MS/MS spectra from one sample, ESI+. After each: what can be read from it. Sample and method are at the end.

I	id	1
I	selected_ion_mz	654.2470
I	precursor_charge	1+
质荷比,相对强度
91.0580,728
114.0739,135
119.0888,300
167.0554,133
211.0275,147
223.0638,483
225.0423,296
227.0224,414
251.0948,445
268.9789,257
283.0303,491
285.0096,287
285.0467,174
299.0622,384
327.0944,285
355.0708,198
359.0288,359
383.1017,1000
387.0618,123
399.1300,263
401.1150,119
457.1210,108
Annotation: Unknown. tR 12.5 min.

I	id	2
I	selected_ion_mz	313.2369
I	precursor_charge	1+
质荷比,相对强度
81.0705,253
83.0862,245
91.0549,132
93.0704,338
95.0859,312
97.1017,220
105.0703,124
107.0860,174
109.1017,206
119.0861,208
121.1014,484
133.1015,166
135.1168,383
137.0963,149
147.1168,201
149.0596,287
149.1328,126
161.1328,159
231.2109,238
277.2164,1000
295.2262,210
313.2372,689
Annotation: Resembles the [M+H-H2O]+ spectrum of FA 18:2;O3 (m/z 311.2217); the precursor differs by +H2. That gives C18H33O4+. Reads as two more hydrogens (a reduced form). The link is tentative. tR 10.3 min.

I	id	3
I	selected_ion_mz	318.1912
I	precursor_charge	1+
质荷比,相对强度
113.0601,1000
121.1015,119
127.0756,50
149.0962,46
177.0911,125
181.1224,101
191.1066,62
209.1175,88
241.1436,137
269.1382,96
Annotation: C15H28NO6+; most likely C15H24O6 as [M+NH4]+. No structure assigned. tR 9.3 min.
Possible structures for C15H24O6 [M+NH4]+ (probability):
- 0.07 2-[2-(2-prop-2-enoyloxypropoxy)propoxy]propyl prop-2-enoate, C=CC(=O)OCC(C)OCC(C)OCC(C)OC(=O)C=C
- 0.04 C=C(C)C(=O)OCCOCCCOCCOC(=O)C(=C)C
- 0.89 none of these

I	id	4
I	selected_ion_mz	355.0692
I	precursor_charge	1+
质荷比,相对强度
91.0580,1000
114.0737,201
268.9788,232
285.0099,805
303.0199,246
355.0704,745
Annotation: Unassigned. tR 12.4 min.

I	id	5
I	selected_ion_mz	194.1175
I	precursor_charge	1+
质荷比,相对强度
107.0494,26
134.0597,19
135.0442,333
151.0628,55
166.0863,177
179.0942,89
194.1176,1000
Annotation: The ion is C11H16NO2+. tR 9.6 min.
Possible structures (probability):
- 0.24 Ethyl 4-(dimethylamino)benzoate, CCOC(=O)c1ccc(N(C)C)cc1 as [M+H]+
- 0.07 2-ethoxy-4-[1-hydroxy-2-(methylamino)ethyl]phenol, CCOc1cc(C(O)CNC)ccc1O as [M+H-H2O]+
- 0.69 none of these

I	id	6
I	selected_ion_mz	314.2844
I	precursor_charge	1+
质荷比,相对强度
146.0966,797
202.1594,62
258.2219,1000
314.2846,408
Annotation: The ion is C22H36N+. tR 13.0 min.

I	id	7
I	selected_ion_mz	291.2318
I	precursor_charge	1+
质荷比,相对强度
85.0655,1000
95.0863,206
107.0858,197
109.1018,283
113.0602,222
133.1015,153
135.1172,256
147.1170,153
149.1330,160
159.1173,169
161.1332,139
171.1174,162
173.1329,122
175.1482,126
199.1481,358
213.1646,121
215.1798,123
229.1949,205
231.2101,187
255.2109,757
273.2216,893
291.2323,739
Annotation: The ion is C19H31O2+. tR 10.7 min.

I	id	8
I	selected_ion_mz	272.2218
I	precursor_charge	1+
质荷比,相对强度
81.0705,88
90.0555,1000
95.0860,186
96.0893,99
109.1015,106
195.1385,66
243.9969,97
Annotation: C15H30NO3+; most likely C15H29NO3 as [M+H]+. No structure assigned. tR 10.2 min.

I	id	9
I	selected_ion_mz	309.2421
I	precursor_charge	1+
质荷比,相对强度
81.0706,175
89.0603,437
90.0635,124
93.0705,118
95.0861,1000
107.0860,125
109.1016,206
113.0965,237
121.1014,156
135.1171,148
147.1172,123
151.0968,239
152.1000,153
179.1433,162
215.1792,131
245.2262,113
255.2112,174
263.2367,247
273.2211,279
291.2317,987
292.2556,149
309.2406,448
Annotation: The ion is C19H33O3+. tR 10.4 min.

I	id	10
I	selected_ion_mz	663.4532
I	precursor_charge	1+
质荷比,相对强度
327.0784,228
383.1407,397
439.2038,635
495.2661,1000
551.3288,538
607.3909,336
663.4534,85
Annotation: Tris(2,4-di-tert-butylphenyl)phosphate, C42H63O4P, [M+H]+, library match (level 2). SMILES CC(C)(C)c1ccc(OP(=O)(Oc2ccc(C(C)(C)C)cc2C(C)(C)C)Oc2ccc(C(C)(C)C)cc2C(C)(C)C)c(C(C)(C)C)c1. tR 11.1 min.

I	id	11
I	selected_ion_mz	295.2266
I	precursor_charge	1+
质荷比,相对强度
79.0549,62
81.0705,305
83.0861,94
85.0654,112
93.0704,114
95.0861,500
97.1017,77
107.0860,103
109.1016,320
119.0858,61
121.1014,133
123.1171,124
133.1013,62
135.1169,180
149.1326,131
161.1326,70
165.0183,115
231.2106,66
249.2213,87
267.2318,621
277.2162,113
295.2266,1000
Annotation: The ion is C18H31O3+. tR 10.0 min.

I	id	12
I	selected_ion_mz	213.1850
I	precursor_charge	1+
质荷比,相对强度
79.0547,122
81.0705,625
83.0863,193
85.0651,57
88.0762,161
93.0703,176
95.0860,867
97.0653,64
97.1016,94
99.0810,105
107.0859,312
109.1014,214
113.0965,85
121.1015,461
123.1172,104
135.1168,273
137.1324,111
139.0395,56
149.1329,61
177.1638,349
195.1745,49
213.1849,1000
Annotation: C13H25O2+; most likely C13H24O2 as [M+H]+. No structure assigned. tR 9.5 min.

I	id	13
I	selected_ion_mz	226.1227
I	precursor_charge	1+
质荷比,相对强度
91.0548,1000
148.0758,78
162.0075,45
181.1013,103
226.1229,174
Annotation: The ion is C15H16NO+. tR 9.0 min.

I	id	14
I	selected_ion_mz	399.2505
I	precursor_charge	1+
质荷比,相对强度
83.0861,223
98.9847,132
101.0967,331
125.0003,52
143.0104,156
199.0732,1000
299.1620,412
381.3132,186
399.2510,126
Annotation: C18H39O7P, [M+H]+: Tri(butoxyethyl)phosphate or an isomer (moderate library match). C(COCCCC)OP(=O)(OCCOCCCC)OCCOCCCC. tR 10.5 min.

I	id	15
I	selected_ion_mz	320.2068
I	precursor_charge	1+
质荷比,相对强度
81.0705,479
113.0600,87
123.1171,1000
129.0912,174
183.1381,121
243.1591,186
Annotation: The ion is C15H30NO6+. tR 9.5 min.

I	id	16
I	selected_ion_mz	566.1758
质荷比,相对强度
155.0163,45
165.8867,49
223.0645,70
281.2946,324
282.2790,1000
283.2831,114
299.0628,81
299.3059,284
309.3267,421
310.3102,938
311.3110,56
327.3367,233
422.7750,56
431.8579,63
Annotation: No annotation. tR 11.8 min.

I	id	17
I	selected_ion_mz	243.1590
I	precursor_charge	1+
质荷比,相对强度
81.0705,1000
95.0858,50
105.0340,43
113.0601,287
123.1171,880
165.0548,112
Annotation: C13H23O4+; most likely C13H22O4 as [M+H]+. No structure assigned. tR 9.5 min.

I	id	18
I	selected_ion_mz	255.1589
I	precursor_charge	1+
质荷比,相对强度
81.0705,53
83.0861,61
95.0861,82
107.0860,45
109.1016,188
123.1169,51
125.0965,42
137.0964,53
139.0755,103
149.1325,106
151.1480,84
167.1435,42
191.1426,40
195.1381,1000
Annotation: The ion is C14H23O4+. tR 10.5 min.

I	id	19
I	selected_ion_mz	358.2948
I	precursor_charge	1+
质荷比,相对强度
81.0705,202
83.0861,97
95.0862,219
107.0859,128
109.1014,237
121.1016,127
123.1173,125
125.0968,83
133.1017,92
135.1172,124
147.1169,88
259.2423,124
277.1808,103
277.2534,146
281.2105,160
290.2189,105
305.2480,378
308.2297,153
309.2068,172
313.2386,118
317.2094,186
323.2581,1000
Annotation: C20H40NO4+; most likely C20H36O4 as [M+NH4]+. No structure assigned. tR 10.3 min.

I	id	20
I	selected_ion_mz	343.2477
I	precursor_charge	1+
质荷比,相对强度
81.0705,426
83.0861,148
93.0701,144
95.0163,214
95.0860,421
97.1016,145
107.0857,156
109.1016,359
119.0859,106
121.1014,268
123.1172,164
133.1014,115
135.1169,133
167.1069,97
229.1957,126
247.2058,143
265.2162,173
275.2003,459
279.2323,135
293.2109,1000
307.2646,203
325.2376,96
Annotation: C19H35O5+; most likely C19H34O5 as [M+H]+. No structure assigned. tR 10.1 min.
Possible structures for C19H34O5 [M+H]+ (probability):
- 0.09 13-Hydroxy-9-methoxy-10-oxo-11-octadecenoic acid, CCCCCC(O)C=CC(=O)C(CCCCCCCC(=O)O)OC
- 0.91 none of these

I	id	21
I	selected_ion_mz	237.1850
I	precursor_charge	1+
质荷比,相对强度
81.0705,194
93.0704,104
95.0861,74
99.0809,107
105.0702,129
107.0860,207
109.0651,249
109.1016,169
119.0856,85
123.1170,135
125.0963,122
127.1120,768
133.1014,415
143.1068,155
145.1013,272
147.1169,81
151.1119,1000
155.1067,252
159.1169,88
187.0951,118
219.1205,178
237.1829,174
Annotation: The ion is C15H25O2+. tR 9.1 min.

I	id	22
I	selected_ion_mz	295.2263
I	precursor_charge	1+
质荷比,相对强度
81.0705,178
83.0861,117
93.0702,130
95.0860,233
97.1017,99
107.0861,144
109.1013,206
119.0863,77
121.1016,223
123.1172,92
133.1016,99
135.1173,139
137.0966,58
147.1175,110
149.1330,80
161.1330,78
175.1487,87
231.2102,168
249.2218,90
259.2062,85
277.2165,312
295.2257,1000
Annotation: The ion is C18H31O3+. tR 10.3 min.

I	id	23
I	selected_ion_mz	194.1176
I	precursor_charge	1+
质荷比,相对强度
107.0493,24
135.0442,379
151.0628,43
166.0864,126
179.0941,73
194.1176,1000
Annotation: The ion is C11H16NO2+. tR 9.7 min.
Possible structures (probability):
- 0.24 Ethyl 4-(dimethylamino)benzoate, CCOC(=O)c1ccc(N(C)C)cc1 as [M+H]+
- 0.07 2-ethoxy-4-[1-hydroxy-2-(methylamino)ethyl]phenol, CCOc1cc(C(O)CNC)ccc1O as [M+H-H2O]+
- 0.69 none of these

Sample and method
Source given for the study: environmental samples
MS platform: Q Exactive
Run details: setting: surface seawater, pier; method: acidic mobile phase; material: seawater dissolved organic matter
Project: 2D-DOM I
